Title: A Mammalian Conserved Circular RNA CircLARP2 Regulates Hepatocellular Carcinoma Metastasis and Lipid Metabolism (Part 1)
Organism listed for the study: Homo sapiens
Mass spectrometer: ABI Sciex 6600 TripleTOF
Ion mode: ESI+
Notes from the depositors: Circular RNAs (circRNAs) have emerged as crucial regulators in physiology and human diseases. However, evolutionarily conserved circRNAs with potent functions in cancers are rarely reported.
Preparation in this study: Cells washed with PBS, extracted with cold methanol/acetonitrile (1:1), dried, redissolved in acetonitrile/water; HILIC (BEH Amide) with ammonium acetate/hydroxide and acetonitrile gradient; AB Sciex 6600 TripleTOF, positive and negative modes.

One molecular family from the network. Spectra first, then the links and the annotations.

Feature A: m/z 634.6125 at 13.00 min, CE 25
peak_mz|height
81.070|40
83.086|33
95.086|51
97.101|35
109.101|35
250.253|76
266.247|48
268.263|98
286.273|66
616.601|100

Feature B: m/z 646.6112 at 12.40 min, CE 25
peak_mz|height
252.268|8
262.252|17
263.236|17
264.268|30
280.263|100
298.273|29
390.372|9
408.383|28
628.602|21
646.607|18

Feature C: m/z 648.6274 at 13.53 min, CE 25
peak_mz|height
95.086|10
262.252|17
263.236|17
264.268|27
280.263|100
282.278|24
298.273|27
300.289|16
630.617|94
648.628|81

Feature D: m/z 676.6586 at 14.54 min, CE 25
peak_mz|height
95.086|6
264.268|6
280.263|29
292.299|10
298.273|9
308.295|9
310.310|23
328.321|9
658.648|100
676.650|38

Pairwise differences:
D = C +C2H4 (28.031)
D = A +C3H6 (42.046)
C = B +H2 (2.016)

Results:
D: C44H86NO3+; most likely C44H85NO3 as [M+H]+. No structure assigned. Likely class: Sphingolipids.
C: Ion formula C42H82NO3+; adduct and structure open.
A: Lipid Cer 41:2;O2 (C41H79NO3, [M+H]+); chains and positions are not fixed.
B: Level 3: Cer 42:3;O2 | C42H79NO3 | [M+H]+.
